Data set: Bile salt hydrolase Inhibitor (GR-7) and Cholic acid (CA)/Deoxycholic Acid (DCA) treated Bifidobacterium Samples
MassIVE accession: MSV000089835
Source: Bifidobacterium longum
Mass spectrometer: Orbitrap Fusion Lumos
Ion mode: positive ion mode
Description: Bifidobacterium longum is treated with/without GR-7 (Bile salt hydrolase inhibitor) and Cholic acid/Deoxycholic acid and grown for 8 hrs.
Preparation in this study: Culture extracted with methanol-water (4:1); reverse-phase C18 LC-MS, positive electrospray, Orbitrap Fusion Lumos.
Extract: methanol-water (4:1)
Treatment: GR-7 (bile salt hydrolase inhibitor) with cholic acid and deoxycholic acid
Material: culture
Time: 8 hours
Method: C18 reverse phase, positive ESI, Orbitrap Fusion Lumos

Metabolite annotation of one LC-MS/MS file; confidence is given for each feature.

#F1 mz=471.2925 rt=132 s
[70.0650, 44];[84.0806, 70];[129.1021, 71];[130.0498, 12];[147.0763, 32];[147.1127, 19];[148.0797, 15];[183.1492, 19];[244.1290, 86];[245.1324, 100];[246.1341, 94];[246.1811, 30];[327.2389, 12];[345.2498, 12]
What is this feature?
Ion C21H39N6O6+, likely [M+H]+ of C21H38N6O6; structure open. Confidence 0.96.
Possible structures for C21H38N6O6 [M+H]+ (probability): CC(C)C(NC(=O)C(N)CCCCN)C(=O)N1CCCC1C(=O)NC(CCC(N)=O)C(=O)O (in silico) (0.15); other (0.85)

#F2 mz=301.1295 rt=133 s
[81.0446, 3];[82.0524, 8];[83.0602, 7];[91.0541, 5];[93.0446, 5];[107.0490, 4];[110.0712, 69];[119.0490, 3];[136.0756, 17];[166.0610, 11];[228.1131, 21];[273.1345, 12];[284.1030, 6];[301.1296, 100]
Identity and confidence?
Ion C15H17N4O3+, likely [M+H]+ of C15H16N4O3; structure open. Likely class: Carboxylic acids and derivatives. Confidence 0.93.
Possible structures (probability): O=C1NC(Cc2cnc[nH]2)C(=O)NC1Cc1ccc(O)cc1 as [M+H]+ (in silico) (0.19); YH dipeptide, NC(Cc1ccc(O)cc1)C(=O)NC(Cc1cnc[nH]1)C(=O)O as [M+H-H2O]+ (0.05); other (0.76)

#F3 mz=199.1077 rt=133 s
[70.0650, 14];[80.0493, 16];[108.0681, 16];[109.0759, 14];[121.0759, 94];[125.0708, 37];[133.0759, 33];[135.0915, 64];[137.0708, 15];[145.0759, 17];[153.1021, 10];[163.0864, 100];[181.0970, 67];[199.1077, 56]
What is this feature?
Ion C9H15N2O3+, likely [M+H]+ of C9H14N2O3; structure open. Likely class: Diazines. Confidence 1.00.
Possible structures for C9H14N2O3 [M+H]+ (probability): 4-(6-methylpyrazin-2-yl)butane-1,2,3-triol, Cc1cncc(CC(O)C(O)CO)n1 (0.16); 2-Methyl-3-(2',3',4'-trihydroxybutyl)pyrazine, Cc1nccnc1CC(O)C(O)CO (0.13); other (0.71)

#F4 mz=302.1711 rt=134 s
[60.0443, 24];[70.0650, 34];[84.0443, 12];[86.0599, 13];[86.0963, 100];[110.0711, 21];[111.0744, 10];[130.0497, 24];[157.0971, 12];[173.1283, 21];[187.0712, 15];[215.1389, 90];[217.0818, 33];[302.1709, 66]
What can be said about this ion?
Composition C13H24N3O5+; not identified further. Confidence 0.97.

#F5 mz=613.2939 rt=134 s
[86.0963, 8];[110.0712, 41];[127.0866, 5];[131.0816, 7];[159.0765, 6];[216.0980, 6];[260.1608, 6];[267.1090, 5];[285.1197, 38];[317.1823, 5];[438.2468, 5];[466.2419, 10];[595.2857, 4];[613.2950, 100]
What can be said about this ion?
Ion C25H41N8O10+, likely [M+H]+ of C25H40N8O10; structure open. Likely class: Polypeptides. Confidence 0.95.
